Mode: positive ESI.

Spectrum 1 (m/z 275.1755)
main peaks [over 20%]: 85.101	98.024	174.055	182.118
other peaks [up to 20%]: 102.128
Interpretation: Ion C16H23N2O2+, likely [M+H]+ of C16H22N2O2; structure open. Likely class: Benzene and substituted derivatives. Observed at 9.7 min.
Peak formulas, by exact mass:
- m/z 85.101 C6H13+
- m/z 98.024 C4H4NO2+
- m/z 102.128 C6H16N+
- m/z 174.055 C10H8NO2+
- m/z 182.118 C10H16NO2+

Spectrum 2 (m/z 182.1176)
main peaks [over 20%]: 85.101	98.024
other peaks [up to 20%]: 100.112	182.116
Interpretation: Composition C10H16NO2+; not identified further. Observed at 9.7 min.
Peak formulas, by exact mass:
- m/z 85.101 C6H13+
- m/z 98.024 C4H4NO2+
- m/z 100.112 C6H14N+
- m/z 182.116 C10H16NO2+ (precursor)

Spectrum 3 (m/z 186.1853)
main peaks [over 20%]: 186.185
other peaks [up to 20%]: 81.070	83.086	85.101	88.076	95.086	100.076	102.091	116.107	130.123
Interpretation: Composition C11H24NO+; not identified further. Observed at 9.7 min.
Peak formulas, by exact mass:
- m/z 83.086 C6H11+
- m/z 85.101 C6H13+
- m/z 88.076 C4H10NO+
- m/z 95.086 C7H11+
- m/z 100.076 C5H10NO+
- m/z 102.091 C5H12NO+
- m/z 116.107 C6H14NO+
- m/z 130.123 C7H16NO+
- m/z 186.185 C11H24NO+ (precursor)

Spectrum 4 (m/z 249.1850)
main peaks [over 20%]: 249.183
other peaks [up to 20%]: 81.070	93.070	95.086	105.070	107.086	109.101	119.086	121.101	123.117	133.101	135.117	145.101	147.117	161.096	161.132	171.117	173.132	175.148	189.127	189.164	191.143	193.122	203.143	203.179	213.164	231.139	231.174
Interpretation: Not annotated. Observed at 9.7 min.

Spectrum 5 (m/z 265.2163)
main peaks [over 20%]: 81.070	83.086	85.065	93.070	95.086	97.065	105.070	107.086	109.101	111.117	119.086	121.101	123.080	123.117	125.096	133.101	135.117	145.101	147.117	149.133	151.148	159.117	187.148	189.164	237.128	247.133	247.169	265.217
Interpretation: Composition C17H29O2+; not identified further. Observed at 9.7 min.
Peak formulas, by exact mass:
- m/z 81.070 C6H9+
- m/z 83.086 C6H11+
- m/z 85.065 C5H9O+
- m/z 93.070 C7H9+
- m/z 95.086 C7H11+
- m/z 97.065 C6H9O+
- m/z 105.070 C8H9+
- m/z 107.086 C8H11+
- m/z 109.101 C8H13+
- m/z 111.117 C8H15+
- m/z 119.086 C9H11+
- m/z 121.101 C9H13+
- m/z 123.080 C8H11O+
- m/z 123.117 C9H15+
- m/z 125.096 C8H13O+
- m/z 133.101 C10H13+
- m/z 135.117 C10H15+
- m/z 145.101 C11H13+
- m/z 147.117 C11H15+
- m/z 149.133 C11H17+
- m/z 151.148 C11H19+
- m/z 187.148 C14H19+
- m/z 189.164 C14H21+
- m/z 265.217 C17H29O2+ (precursor)

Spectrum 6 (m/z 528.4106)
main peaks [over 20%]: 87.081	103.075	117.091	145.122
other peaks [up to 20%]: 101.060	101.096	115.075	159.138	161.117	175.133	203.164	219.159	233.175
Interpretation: Ion C26H58NO9+, likely [M+NH4]+ of C26H54O9; structure open. Likely class: Organooxygen compounds. Observed at 9.7 min.
Ranked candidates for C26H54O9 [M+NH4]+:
- CCOC(C)COC(C)COC(C)COC(C)COC(C)COC(C)COC(C)COC(C)CO: 0.24
- CCOCC(C)OCC(C)OCC(C)OCC(C)OCC(C)OCC(C)OCC(C)OCC(C)O: 0.14
- other: 0.62
Peak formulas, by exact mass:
- m/z 87.081 C5H11O+
- m/z 101.060 C5H9O2+
- m/z 101.096 C6H13O+
- m/z 103.075 C5H11O2+
- m/z 115.075 C6H11O2+
- m/z 117.091 C6H13O2+
- m/z 145.122 C8H17O2+
- m/z 159.138 C9H19O2+
- m/z 161.117 C8H17O3+
- m/z 175.133 C9H19O3+
- m/z 203.164 C11H23O3+
- m/z 219.159 C11H23O4+

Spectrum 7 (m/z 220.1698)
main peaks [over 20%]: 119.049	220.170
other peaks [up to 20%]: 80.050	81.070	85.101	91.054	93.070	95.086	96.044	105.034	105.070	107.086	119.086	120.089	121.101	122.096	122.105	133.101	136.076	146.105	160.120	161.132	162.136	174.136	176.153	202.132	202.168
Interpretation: Ion C14H22NO+, likely [M+H]+ of C14H21NO; structure open. Likely class: Benzene and substituted derivatives. Observed at 9.8 min.
Peak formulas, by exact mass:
- m/z 80.050 C5H6N+
- m/z 85.101 C6H13+
- m/z 91.054 C7H7+
- m/z 93.070 C7H9+
- m/z 95.086 C7H11+
- m/z 96.044 C5H6NO+
- m/z 105.034 C7H5O+
- m/z 105.070 C8H9+
- m/z 119.049 C8H7O+
- m/z 119.086 C9H11+
- m/z 136.076 C8H10NO+
- m/z 161.132 C12H17+
- m/z 220.170 C14H22NO+ (precursor)

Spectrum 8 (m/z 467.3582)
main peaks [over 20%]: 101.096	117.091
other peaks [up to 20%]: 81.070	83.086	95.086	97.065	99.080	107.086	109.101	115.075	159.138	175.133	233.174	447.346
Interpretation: Ion C24H51O8+, likely [M+H]+ of C24H50O8; structure open. Likely class: Organooxygen compounds. Observed at 9.8 min.
Ranked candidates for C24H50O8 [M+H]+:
- CCCOC(C)COC(C)COC(C)COC(C)COC(C)COC(C)COC(C)CO: 0.10
- CC(O)COC(C)COC(C)COC(C)COC(C)COC(C)COC(C)COC(C)C (in silico): 0.03
- other: 0.87
Peak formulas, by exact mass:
- m/z 83.086 C6H11+
- m/z 99.080 C6H11O+
- m/z 101.096 C6H13O+
- m/z 115.075 C6H11O2+
- m/z 117.091 C6H13O2+
- m/z 159.138 C9H19O2+
- m/z 175.133 C9H19O3+
- m/z 233.174 C12H25O4+

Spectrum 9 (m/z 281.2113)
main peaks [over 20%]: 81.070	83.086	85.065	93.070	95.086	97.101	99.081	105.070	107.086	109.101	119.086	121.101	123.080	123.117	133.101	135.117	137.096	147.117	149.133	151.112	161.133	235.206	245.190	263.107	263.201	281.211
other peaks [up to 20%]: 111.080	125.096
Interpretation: Ion C17H29O3+, likely [M+H]+ of C17H28O3; structure open. Observed at 9.8 min.
Peak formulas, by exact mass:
- m/z 81.070 C6H9+
- m/z 83.086 C6H11+
- m/z 85.065 C5H9O+
- m/z 93.070 C7H9+
- m/z 95.086 C7H11+
- m/z 97.101 C7H13+
- m/z 99.081 C6H11O+
- m/z 105.070 C8H9+
- m/z 107.086 C8H11+
- m/z 109.101 C8H13+
- m/z 111.080 C7H11O+
- m/z 119.086 C9H11+
- m/z 121.101 C9H13+
- m/z 123.080 C8H11O+
- m/z 123.117 C9H15+
- m/z 125.096 C8H13O+
- m/z 133.101 C10H13+
- m/z 135.117 C10H15+
- m/z 137.096 C9H13O+
- m/z 147.117 C11H15+
- m/z 149.133 C11H17+
- m/z 151.112 C10H15O+
- m/z 161.133 C12H17+
- m/z 235.206 C16H27O+
- m/z 245.190 C17H25O+
- m/z 263.201 C17H27O2+
- m/z 281.211 C17H29O3+ (precursor)

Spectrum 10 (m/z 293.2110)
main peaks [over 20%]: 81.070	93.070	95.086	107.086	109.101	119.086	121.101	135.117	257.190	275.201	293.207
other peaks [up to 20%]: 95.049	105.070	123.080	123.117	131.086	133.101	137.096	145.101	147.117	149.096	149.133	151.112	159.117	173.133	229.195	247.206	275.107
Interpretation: Lipid FA 18:2;O3 (C18H32O5, [M+H-2H2O]+), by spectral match. Observed at 9.8 min.
Peak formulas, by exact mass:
- m/z 81.070 C6H9+
- m/z 93.070 C7H9+
- m/z 95.049 C6H7O+
- m/z 95.086 C7H11+
- m/z 105.070 C8H9+
- m/z 107.086 C8H11+
- m/z 109.101 C8H13+
- m/z 119.086 C9H11+
- m/z 121.101 C9H13+
- m/z 123.080 C8H11O+
- m/z 123.117 C9H15+
- m/z 131.086 C10H11+
- m/z 133.101 C10H13+
- m/z 135.117 C10H15+
- m/z 137.096 C9H13O+
- m/z 145.101 C11H13+
- m/z 147.117 C11H15+
- m/z 149.096 C10H13O+
- m/z 149.133 C11H17+
- m/z 151.112 C10H15O+
- m/z 159.117 C12H15+
- m/z 173.133 C13H17+
- m/z 229.195 C17H25+
- m/z 247.206 C17H27O+
- m/z 257.190 C18H25O+
- m/z 275.201 C18H27O2+

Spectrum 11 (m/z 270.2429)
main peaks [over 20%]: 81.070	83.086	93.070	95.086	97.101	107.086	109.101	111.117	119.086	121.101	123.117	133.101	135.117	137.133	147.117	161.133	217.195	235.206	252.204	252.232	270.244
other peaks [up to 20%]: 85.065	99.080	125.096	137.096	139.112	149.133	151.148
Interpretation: Composition C16H32NO2+; not identified further. Observed at 9.8 min.
Peak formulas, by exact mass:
- m/z 81.070 C6H9+
- m/z 83.086 C6H11+
- m/z 85.065 C5H9O+
- m/z 93.070 C7H9+
- m/z 95.086 C7H11+
- m/z 97.101 C7H13+
- m/z 99.080 C6H11O+
- m/z 107.086 C8H11+
- m/z 109.101 C8H13+
- m/z 111.117 C8H15+
- m/z 119.086 C9H11+
- m/z 121.101 C9H13+
- m/z 123.117 C9H15+
- m/z 125.096 C8H13O+
- m/z 133.101 C10H13+
- m/z 135.117 C10H15+
- m/z 137.096 C9H13O+
- m/z 137.133 C10H17+
- m/z 139.112 C9H15O+
- m/z 147.117 C11H15+
- m/z 151.148 C11H19+
- m/z 217.195 C16H25+
- m/z 235.206 C16H27O+
- m/z 252.232 C16H30NO+
- m/z 270.244 C16H32NO2+ (precursor)

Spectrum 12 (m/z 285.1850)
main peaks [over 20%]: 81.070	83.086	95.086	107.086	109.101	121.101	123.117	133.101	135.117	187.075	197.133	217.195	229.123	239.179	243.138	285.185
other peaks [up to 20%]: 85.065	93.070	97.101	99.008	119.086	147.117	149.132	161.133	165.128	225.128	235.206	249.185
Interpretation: Composition C19H25O2+; not identified further. Observed at 9.9 min.
Peak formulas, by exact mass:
- m/z 81.070 C6H9+
- m/z 83.086 C6H11+
- m/z 85.065 C5H9O+
- m/z 93.070 C7H9+
- m/z 95.086 C7H11+
- m/z 97.101 C7H13+
- m/z 107.086 C8H11+
- m/z 109.101 C8H13+
- m/z 119.086 C9H11+
- m/z 121.101 C9H13+
- m/z 123.117 C9H15+
- m/z 133.101 C10H13+
- m/z 135.117 C10H15+
- m/z 147.117 C11H15+
- m/z 149.132 C11H17+
- m/z 161.133 C12H17+
- m/z 165.128 C11H17O+
- m/z 187.075 C12H11O2+
- m/z 197.133 C15H17+
- m/z 225.128 C16H17O+
- m/z 229.123 C15H17O2+
- m/z 239.179 C18H23+
- m/z 243.138 C16H19O2+
- m/z 285.185 C19H25O2+ (precursor)

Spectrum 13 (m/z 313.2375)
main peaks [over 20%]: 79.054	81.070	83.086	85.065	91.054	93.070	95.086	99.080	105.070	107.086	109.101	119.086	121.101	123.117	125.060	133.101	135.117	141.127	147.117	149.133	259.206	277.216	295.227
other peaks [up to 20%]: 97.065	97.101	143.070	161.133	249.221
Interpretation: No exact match. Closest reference: FA 18:2;O3 ([M+H-H2O]+ 311.2217), shifted by +2.0157 (+H2). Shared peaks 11, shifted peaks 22. That gives C18H33O4+. The link is tentative. Observed at 9.9 min.
Peak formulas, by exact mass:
- m/z 79.054 C6H7+
- m/z 81.070 C6H9+
- m/z 83.086 C6H11+
- m/z 85.065 C5H9O+
- m/z 91.054 C7H7+
- m/z 93.070 C7H9+
- m/z 95.086 C7H11+
- m/z 97.065 C6H9O+
- m/z 97.101 C7H13+
- m/z 99.080 C6H11O+
- m/z 105.070 C8H9+
- m/z 107.086 C8H11+
- m/z 109.101 C8H13+
- m/z 119.086 C9H11+
- m/z 121.101 C9H13+
- m/z 123.117 C9H15+
- m/z 133.101 C10H13+
- m/z 135.117 C10H15+
- m/z 147.117 C11H15+
- m/z 149.133 C11H17+
- m/z 161.133 C12H17+
- m/z 259.206 C18H27O+
- m/z 277.216 C18H29O2+
- m/z 295.227 C18H31O3+

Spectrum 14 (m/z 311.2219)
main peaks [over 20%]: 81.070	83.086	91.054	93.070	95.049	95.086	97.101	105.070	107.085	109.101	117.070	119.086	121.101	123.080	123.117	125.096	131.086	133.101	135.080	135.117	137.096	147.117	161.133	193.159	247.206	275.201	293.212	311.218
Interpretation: Composition C18H31O4+; not identified further. Observed at 9.9 min.
Peak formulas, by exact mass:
- m/z 81.070 C6H9+
- m/z 83.086 C6H11+
- m/z 91.054 C7H7+
- m/z 93.070 C7H9+
- m/z 95.049 C6H7O+
- m/z 95.086 C7H11+
- m/z 97.101 C7H13+
- m/z 105.070 C8H9+
- m/z 107.085 C8H11+
- m/z 109.101 C8H13+
- m/z 117.070 C9H9+
- m/z 119.086 C9H11+
- m/z 121.101 C9H13+
- m/z 123.080 C8H11O+
- m/z 123.117 C9H15+
- m/z 125.096 C8H13O+
- m/z 131.086 C10H11+
- m/z 133.101 C10H13+
- m/z 135.080 C9H11O+
- m/z 135.117 C10H15+
- m/z 137.096 C9H13O+
- m/z 147.117 C11H15+
- m/z 161.133 C12H17+
- m/z 193.159 C13H21O+
- m/z 247.206 C17H27O+
- m/z 275.201 C18H27O2+
- m/z 293.212 C18H29O3+
- m/z 311.218 C18H31O4+ (precursor)

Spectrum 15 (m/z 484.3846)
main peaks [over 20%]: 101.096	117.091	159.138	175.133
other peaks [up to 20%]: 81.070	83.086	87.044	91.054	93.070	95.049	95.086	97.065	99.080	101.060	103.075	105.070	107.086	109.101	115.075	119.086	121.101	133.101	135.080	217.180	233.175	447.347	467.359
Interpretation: Ion C24H54NO8+, likely [M+NH4]+ of C24H50O8; structure open. Likely class: Organooxygen compounds. Observed at 9.9 min.
Ranked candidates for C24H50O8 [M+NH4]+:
- CCCOC(C)COC(C)COC(C)COC(C)COC(C)COC(C)COC(C)CO: 0.20
- CC(O)COC(C)COC(C)COC(C)COC(C)COC(C)COC(C)COC(C)C (in silico): 0.14
- other: 0.66
Peak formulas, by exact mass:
- m/z 81.070 C6H9+
- m/z 83.086 C6H11+
- m/z 93.070 C7H9+
- m/z 95.086 C7H11+
- m/z 97.065 C6H9O+
- m/z 99.080 C6H11O+
- m/z 101.096 C6H13O+
- m/z 107.086 C8H11+
- m/z 109.101 C8H13+
- m/z 115.075 C6H11O2+
- m/z 117.091 C6H13O2+
- m/z 119.086 C9H11+
- m/z 159.138 C9H19O2+
- m/z 175.133 C9H19O3+
- m/z 217.180 C12H25O3+
- m/z 233.175 C12H25O4+
- m/z 467.359 C24H51O8+

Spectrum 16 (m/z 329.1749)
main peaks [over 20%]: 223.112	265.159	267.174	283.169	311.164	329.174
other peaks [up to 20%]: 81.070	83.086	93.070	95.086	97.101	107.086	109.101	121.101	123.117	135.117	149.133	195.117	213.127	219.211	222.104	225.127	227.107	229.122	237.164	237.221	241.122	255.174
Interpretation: Composition C20H25O4+; not identified further. Observed at 9.9 min.
Peak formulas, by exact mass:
- m/z 81.070 C6H9+
- m/z 83.086 C6H11+
- m/z 93.070 C7H9+
- m/z 95.086 C7H11+
- m/z 97.101 C7H13+
- m/z 107.086 C8H11+
- m/z 109.101 C8H13+
- m/z 121.101 C9H13+
- m/z 123.117 C9H15+
- m/z 135.117 C10H15+
- m/z 149.133 C11H17+
- m/z 195.117 C15H15+
- m/z 213.127 C15H17O+
- m/z 223.112 C16H15O+
- m/z 225.127 C16H17O+
- m/z 227.107 C15H15O2+
- m/z 229.122 C15H17O2+
- m/z 237.164 C18H21+
- m/z 241.122 C16H17O2+
- m/z 255.174 C18H23O+
- m/z 265.159 C19H21O+
- m/z 267.174 C19H23O+
- m/z 283.169 C19H23O2+
- m/z 311.164 C20H23O3+
- m/z 329.174 C20H25O4+ (precursor)

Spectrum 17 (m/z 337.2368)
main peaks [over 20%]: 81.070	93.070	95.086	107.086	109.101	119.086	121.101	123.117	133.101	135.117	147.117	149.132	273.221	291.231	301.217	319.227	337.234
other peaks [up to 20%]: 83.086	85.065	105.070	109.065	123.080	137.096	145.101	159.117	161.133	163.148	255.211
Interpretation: No confident match or formula. Observed at 9.9 min.

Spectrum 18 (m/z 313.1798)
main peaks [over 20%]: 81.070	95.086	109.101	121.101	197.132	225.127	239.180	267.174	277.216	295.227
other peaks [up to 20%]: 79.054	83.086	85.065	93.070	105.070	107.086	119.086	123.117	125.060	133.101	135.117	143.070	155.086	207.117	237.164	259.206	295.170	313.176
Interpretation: Composition C20H25O3+; not identified further. Observed at 9.9 min.
Peak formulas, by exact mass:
- m/z 79.054 C6H7+
- m/z 81.070 C6H9+
- m/z 83.086 C6H11+
- m/z 85.065 C5H9O+
- m/z 93.070 C7H9+
- m/z 95.086 C7H11+
- m/z 105.070 C8H9+
- m/z 107.086 C8H11+
- m/z 109.101 C8H13+
- m/z 119.086 C9H11+
- m/z 121.101 C9H13+
- m/z 123.117 C9H15+
- m/z 125.060 C7H9O2+
- m/z 133.101 C10H13+
- m/z 135.117 C10H15+
- m/z 143.070 C7H11O3+
- m/z 155.086 C12H11+
- m/z 197.132 C15H17+
- m/z 207.117 C16H15+
- m/z 225.127 C16H17O+
- m/z 237.164 C18H21+
- m/z 239.180 C18H23+
- m/z 267.174 C19H23O+
- m/z 295.170 C20H23O2+
- m/z 313.176 C20H25O3+ (precursor)

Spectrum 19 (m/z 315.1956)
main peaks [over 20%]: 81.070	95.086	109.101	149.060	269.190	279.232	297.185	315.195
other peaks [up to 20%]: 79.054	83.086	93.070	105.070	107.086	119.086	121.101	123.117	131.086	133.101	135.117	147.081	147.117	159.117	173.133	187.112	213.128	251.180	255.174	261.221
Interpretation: Composition C20H27O3+; not identified further. Observed at 9.9 min.
Ranked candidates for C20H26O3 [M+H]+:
- CC(C)c1ccc2c(c1)C(=O)CC1C(C)(C(=O)O)CCCC21C: 0.07
- 12-Oxograndiflorenic acid, C=C1CC23CCC4C(C)(C(=O)O)CCCC4(C)C2=CC(=O)C1C3: 0.04
- other: 0.89
Peak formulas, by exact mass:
- m/z 79.054 C6H7+
- m/z 81.070 C6H9+
- m/z 83.086 C6H11+
- m/z 93.070 C7H9+
- m/z 95.086 C7H11+
- m/z 105.070 C8H9+
- m/z 107.086 C8H11+
- m/z 109.101 C8H13+
- m/z 119.086 C9H11+
- m/z 121.101 C9H13+
- m/z 123.117 C9H15+
- m/z 131.086 C10H11+
- m/z 133.101 C10H13+
- m/z 135.117 C10H15+
- m/z 147.081 C10H11O+
- m/z 147.117 C11H15+
- m/z 149.060 C9H9O2+
- m/z 159.117 C12H15+
- m/z 173.133 C13H17+
- m/z 187.112 C13H15O+
- m/z 213.128 C15H17O+
- m/z 251.180 C19H23+
- m/z 255.174 C18H23O+
- m/z 269.190 C19H25O+
- m/z 297.185 C20H25O2+
- m/z 315.195 C20H27O3+ (precursor)

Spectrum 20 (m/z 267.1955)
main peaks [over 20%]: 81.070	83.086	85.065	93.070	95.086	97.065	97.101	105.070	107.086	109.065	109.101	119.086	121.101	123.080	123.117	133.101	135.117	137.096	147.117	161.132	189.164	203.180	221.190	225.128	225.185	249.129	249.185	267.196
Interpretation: Composition C16H27O3+; not identified further. Observed at 9.9 min.
Peak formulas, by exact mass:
- m/z 81.070 C6H9+
- m/z 83.086 C6H11+
- m/z 85.065 C5H9O+
- m/z 93.070 C7H9+
- m/z 95.086 C7H11+
- m/z 97.065 C6H9O+
- m/z 97.101 C7H13+
- m/z 105.070 C8H9+
- m/z 107.086 C8H11+
- m/z 109.065 C7H9O+
- m/z 109.101 C8H13+
- m/z 119.086 C9H11+
- m/z 121.101 C9H13+
- m/z 123.080 C8H11O+
- m/z 123.117 C9H15+
- m/z 133.101 C10H13+
- m/z 135.117 C10H15+
- m/z 137.096 C9H13O+
- m/z 147.117 C11H15+
- m/z 161.132 C12H17+
- m/z 189.164 C14H21+
- m/z 203.180 C15H23+
- m/z 221.190 C15H25O+
- m/z 225.185 C14H25O2+
- m/z 249.185 C16H25O2+
- m/z 267.196 C16H27O3+ (precursor)

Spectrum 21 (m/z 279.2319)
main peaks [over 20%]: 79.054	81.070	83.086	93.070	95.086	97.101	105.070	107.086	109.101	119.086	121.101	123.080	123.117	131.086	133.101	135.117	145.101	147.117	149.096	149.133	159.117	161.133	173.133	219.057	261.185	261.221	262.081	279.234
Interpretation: Composition C18H31O2+; not identified further. Likely class: Fatty Acyls. Observed at 9.9 min.
Peak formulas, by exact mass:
- m/z 79.054 C6H7+
- m/z 81.070 C6H9+
- m/z 83.086 C6H11+
- m/z 93.070 C7H9+
- m/z 95.086 C7H11+
- m/z 97.101 C7H13+
- m/z 105.070 C8H9+
- m/z 107.086 C8H11+
- m/z 109.101 C8H13+
- m/z 119.086 C9H11+
- m/z 121.101 C9H13+
- m/z 123.080 C8H11O+
- m/z 123.117 C9H15+
- m/z 131.086 C10H11+
- m/z 133.101 C10H13+
- m/z 135.117 C10H15+
- m/z 145.101 C11H13+
- m/z 147.117 C11H15+
- m/z 149.096 C10H13O+
- m/z 149.133 C11H17+
- m/z 161.133 C12H17+
- m/z 261.221 C18H29O+
- m/z 279.234 C18H31O2+ (precursor)

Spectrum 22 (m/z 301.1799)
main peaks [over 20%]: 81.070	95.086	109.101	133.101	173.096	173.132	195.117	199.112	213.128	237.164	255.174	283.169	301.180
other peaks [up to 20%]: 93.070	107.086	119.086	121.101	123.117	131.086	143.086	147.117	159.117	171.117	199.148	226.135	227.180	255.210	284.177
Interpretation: Composition C19H25O3+; not identified further. Observed at 9.9 min.
Peak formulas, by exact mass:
- m/z 81.070 C6H9+
- m/z 93.070 C7H9+
- m/z 95.086 C7H11+
- m/z 107.086 C8H11+
- m/z 109.101 C8H13+
- m/z 119.086 C9H11+
- m/z 121.101 C9H13+
- m/z 123.117 C9H15+
- m/z 131.086 C10H11+
- m/z 133.101 C10H13+
- m/z 143.086 C11H11+
- m/z 147.117 C11H15+
- m/z 159.117 C12H15+
- m/z 171.117 C13H15+
- m/z 173.096 C12H13O+
- m/z 173.132 C13H17+
- m/z 195.117 C15H15+
- m/z 199.112 C14H15O+
- m/z 199.148 C15H19+
- m/z 213.128 C15H17O+
- m/z 226.135 C16H18O+•
- m/z 227.180 C17H23+
- m/z 237.164 C18H21+
- m/z 255.174 C18H23O+
- m/z 283.169 C19H23O2+
- m/z 284.177 C19H24O2+•
- m/z 301.180 C19H25O3+ (precursor)

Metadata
Source given for the study: environmental samples
Mass spectrometer: Q Exactive
Sample: material: aerosol filter extract
Dataset: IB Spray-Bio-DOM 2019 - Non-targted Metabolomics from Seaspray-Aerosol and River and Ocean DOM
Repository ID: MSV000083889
